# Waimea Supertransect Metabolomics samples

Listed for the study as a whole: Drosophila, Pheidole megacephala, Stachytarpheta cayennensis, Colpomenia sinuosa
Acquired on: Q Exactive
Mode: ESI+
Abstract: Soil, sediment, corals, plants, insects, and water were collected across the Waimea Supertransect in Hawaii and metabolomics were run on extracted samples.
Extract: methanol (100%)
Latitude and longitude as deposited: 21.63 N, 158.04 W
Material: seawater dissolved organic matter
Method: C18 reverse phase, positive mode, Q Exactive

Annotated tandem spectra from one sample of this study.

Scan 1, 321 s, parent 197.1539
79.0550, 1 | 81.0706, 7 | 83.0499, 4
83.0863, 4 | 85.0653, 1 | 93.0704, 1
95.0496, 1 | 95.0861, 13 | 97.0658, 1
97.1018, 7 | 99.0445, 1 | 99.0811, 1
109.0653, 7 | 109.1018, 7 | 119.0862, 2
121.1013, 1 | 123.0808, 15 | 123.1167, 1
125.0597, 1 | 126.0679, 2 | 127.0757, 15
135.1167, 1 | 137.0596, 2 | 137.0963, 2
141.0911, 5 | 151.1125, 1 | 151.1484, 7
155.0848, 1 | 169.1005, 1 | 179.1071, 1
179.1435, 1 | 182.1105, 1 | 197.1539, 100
Ion formula C12H21O2+; adduct and structure open. Estimated probability 1.00.
Fragment ions: 197.1539 = precursor; 179.1435 = C12H19O+ (loss of H2O); 151.1484 = C11H19+ (loss of CH2O2); 151.1125 = C10H15O+ (loss of C2H6O); 141.0911 = C8H13O2+ (loss of C4H8); 137.0963 = C9H13O+ (loss of C3H8O); 135.1167 = C10H15+ (loss of C2H6O2); 127.0757 = C7H11O2+ (loss of C5H10); 125.0597 = C7H9O2+ (loss of C5H12); 123.1167 = C9H15+ (loss of C3H6O2); 123.0808 = C8H11O+ (loss of C4H10O); 121.1013 = C9H13+ (loss of C3H8O2); 119.0862 = C9H11+ (loss of C3H10O2); 109.1018 = C8H13+ (loss of C4H8O2); 109.0653 = C7H9O+ (loss of C5H12O); 99.0811 = C6H11O+ (loss of C6H10O); 99.0445 = C5H7O2+ (loss of C7H14); 97.1018 = C7H13+; 97.0658 = C6H9O+; 95.0861 = C7H11+; 95.0496 = C6H7O+; 93.0704 = C7H9+; 85.0653 = C5H9O+; 83.0863 = C6H11+; 83.0499 = C5H7O+; 81.0706 = C6H9+; 79.0550 = C6H7+

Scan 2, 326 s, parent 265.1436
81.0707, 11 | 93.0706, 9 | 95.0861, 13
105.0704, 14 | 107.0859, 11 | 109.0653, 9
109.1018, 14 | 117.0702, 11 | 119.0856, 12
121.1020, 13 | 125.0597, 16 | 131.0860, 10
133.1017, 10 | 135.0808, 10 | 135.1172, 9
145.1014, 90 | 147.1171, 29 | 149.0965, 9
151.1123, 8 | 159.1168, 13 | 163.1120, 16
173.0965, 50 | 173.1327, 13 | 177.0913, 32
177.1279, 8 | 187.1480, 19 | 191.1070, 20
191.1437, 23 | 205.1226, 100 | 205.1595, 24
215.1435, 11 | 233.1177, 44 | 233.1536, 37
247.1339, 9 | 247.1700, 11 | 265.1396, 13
Ion formula C15H21O4+; adduct and structure open. Estimated probability 1.00.
Fragment ions: 247.1339 = C15H19O3+ (loss of H2O); 233.1177 = C14H17O3+ (loss of CH4O); 205.1226 = C13H17O2+ (loss of C2H4O2); 191.1437 = C13H19O+ (loss of C2H2O3); 191.1070 = C12H15O2+ (loss of C3H6O2); 187.1480 = C14H19+ (loss of CH2O4); 177.1279 = C12H17O+ (loss of C3H4O3); 177.0913 = C11H13O2+ (loss of C4H8O2); 173.1327 = C13H17+ (loss of C2H4O4); 173.0965 = C12H13O+ (loss of C3H8O3); 163.1120 = C11H15O+; 159.1168 = C12H15+; 151.1123 = C10H15O+; 149.0965 = C10H13O+; 147.1171 = C11H15+; 145.1014 = C11H13+; 135.1172 = C10H15+; 135.0808 = C9H11O+; 133.1017 = C10H13+; 131.0860 = C10H11+; 125.0597 = C7H9O2+; 121.1020 = C9H13+; 119.0856 = C9H11+; 117.0702 = C9H9+; 109.1018 = C8H13+; 109.0653 = C7H9O+; 107.0859 = C8H11+; 105.0704 = C8H9+; 95.0861 = C7H11+; 93.0706 = C7H9+; 81.0707 = C6H9+

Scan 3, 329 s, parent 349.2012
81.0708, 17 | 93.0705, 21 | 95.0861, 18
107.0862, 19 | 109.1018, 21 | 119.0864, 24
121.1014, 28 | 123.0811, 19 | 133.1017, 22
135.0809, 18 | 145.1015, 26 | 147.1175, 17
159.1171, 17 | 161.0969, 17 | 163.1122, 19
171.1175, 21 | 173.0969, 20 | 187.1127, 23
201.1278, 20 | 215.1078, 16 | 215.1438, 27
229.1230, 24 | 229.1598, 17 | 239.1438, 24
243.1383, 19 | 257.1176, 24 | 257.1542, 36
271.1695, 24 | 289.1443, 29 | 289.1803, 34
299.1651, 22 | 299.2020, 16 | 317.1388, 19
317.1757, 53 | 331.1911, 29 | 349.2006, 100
Ion formula C20H29O5+; adduct and structure open. Estimated probability 1.00.
Fragment ions: 349.2006 = precursor; 331.1911 = C20H27O4+ (loss of H2O); 317.1757 = C19H25O4+ (loss of CH4O); 299.1651 = C19H23O3+ (loss of CH6O2); 289.1803 = C18H25O3+ (loss of C2H4O2); 289.1443 = C17H21O4+ (loss of C3H8O); 271.1695 = C18H23O2+ (loss of C2H6O3); 257.1542 = C17H21O2+ (loss of C3H8O3); 243.1383 = C16H19O2+; 239.1438 = C17H19O+; 229.1598 = C16H21O+; 229.1230 = C15H17O2+; 215.1438 = C15H19O+; 215.1078 = C14H15O2+; 201.1278 = C14H17O+; 187.1127 = C13H15O+; 173.0969 = C12H13O+; 171.1175 = C13H15+; 163.1122 = C11H15O+; 161.0969 = C11H13O+; 159.1171 = C12H15+; 147.1175 = C11H15+; 145.1015 = C11H13+; 135.0809 = C9H11O+; 133.1017 = C10H13+; 123.0811 = C8H11O+; 121.1014 = C9H13+; 119.0864 = C9H11+; 109.1018 = C8H13+; 107.0862 = C8H11+; 95.0861 = C7H11+; 93.0705 = C7H9+; 81.0708 = C6H9+

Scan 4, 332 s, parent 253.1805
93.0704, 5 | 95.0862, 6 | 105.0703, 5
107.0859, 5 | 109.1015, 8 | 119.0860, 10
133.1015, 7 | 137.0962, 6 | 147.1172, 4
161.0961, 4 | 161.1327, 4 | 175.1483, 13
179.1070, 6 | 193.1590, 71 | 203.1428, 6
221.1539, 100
Ion formula C15H25O3+; adduct and structure open. Estimated probability 1.00.
Fragment ions: 221.1539 = C14H21O2+ (loss of CH4O); 193.1590 = C13H21O+ (loss of C2H4O2); 179.1070 = C11H15O2+ (loss of C4H10O); 175.1483 = C13H19+ (loss of C2H6O3); 161.1327 = C12H17+ (loss of C3H8O3); 147.1172 = C11H15+; 137.0962 = C9H13O+; 133.1015 = C10H13+; 119.0860 = C9H11+; 109.1015 = C8H13+; 107.0859 = C8H11+; 105.0703 = C8H9+; 95.0862 = C7H11+; 93.0704 = C7H9+

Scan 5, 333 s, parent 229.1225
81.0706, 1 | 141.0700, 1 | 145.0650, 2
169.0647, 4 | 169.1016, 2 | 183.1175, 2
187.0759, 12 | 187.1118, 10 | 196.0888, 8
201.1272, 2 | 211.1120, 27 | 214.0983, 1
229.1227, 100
Likely formula C15H16O2 ([M+H]+, ion C15H17O2+). Estimated probability 0.86.
Fragment ions: 229.1227 = precursor; 211.1120 = C15H15O+ (loss of H2O); 201.1272 = C14H17O+ (loss of CO); 196.0888 = C14H12O+•; 187.1118 = C13H15O+ (loss of C2H2O); 187.0759 = C12H11O2+ (loss of C3H6); 183.1175 = C14H15+ (loss of CH2O2); 169.1016 = C13H13+ (loss of C2H4O2); 169.0647 = C12H9O+ (loss of C3H8O); 145.0650 = C10H9O+ (loss of C5H8O); 141.0700 = C11H9+ (loss of C4H8O2); 81.0706 = C6H9+
Chance of each structure for C15H16O2 [M+H]+: Variabilone, CC1COc2cc3c(cc21)C(C)(C)C(=O)C=C3 0.07; Cc1cc2c3c(c(O)cc(C(C)C)c3c1)CO2 (in silico) 0.04; other 0.89

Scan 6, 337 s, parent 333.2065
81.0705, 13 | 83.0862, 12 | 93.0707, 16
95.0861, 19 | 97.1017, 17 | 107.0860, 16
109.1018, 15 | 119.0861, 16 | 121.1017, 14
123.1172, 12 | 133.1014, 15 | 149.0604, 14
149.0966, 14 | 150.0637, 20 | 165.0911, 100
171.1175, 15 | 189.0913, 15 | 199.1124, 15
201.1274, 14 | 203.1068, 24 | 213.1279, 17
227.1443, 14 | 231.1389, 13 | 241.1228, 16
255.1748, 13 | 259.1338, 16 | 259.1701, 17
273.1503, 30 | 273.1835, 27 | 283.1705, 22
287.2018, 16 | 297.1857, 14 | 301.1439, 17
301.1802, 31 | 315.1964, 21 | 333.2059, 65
Ion formula C20H29O4+; adduct and structure open. Estimated probability 1.00.
Fragment ions: 333.2059 = precursor; 315.1964 = C20H27O3+ (loss of H2O); 301.1802 = C19H25O3+ (loss of CH4O); 297.1857 = C20H25O2+ (loss of 2 H2O); 287.2018 = C19H27O2+ (loss of CH2O2); 283.1705 = C19H23O2+ (loss of CH6O2); 273.1503 = C17H21O3+ (loss of C3H8O); 259.1701 = C17H23O2+ (loss of C3H6O2); 259.1338 = C16H19O3+ (loss of C4H10O); 255.1748 = C18H23O+ (loss of C2H6O3); 231.1389 = C15H19O2+; 227.1443 = C16H19O+; 213.1279 = C15H17O+; 203.1068 = C13H15O2+; 201.1274 = C14H17O+; 199.1124 = C14H15O+; 189.0913 = C12H13O2+; 171.1175 = C13H15+; 165.0911 = C10H13O2+; 149.0966 = C10H13O+; 149.0604 = C9H9O2+; 133.1014 = C10H13+; 123.1172 = C9H15+; 121.1017 = C9H13+; 119.0861 = C9H11+; 109.1018 = C8H13+; 107.0860 = C8H11+; 97.1017 = C7H13+; 95.0861 = C7H11+; 93.0707 = C7H9+; 83.0862 = C6H11+; 81.0705 = C6H9+

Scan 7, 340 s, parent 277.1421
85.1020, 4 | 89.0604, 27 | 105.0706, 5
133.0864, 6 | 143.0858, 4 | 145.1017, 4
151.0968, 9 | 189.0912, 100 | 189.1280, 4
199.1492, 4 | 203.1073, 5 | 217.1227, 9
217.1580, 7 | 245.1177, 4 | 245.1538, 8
Ion formula C16H21O4+; adduct and structure open. Estimated probability 0.98.
Fragment ions: 245.1177 = C15H17O3+ (loss of CH4O); 217.1227 = C14H17O2+ (loss of C2H4O2); 203.1073 = C13H15O2+ (loss of C3H6O2); 199.1492 = C15H19+ (loss of CH2O4); 189.1280 = C13H17O+ (loss of C3H4O3); 189.0912 = C12H13O2+ (loss of C4H8O2); 151.0968 = C6H15O4+; 145.1017 = C11H13+; 143.0858 = C11H11+; 105.0706 = C8H9+; 85.1020 = C6H13+

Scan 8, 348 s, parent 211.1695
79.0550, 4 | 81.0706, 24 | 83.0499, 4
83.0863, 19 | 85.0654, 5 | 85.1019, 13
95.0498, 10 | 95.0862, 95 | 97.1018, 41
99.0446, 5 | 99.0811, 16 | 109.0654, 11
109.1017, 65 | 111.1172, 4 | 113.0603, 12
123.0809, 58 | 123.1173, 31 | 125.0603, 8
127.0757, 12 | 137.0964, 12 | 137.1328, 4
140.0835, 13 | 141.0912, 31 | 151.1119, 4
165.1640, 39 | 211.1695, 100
Likely formula C13H22O2 ([M+H]+, ion C13H23O2+). Estimated probability 0.99.
Fragment ions: 211.1695 = precursor; 165.1640 = C12H21+ (loss of CH2O2); 151.1119 = C10H15O+ (loss of C3H8O); 141.0912 = C8H13O2+ (loss of C5H10); 137.1328 = C10H17+ (loss of C3H6O2); 137.0964 = C9H13O+ (loss of C4H10O); 127.0757 = C7H11O2+ (loss of C6H12); 125.0603 = C7H9O2+ (loss of C6H14); 123.1173 = C9H15+ (loss of C4H8O2); 123.0809 = C8H11O+ (loss of C5H12O); 113.0603 = C6H9O2+ (loss of C7H14); 111.1172 = C8H15+; 109.1017 = C8H13+; 109.0654 = C7H9O+; 99.0811 = C6H11O+; 99.0446 = C5H7O2+; 97.1018 = C7H13+; 95.0862 = C7H11+; 95.0498 = C6H7O+; 85.1019 = C6H13+; 85.0654 = C5H9O+; 83.0863 = C6H11+; 83.0499 = C5H7O+; 81.0706 = C6H9+; 79.0550 = C6H7+
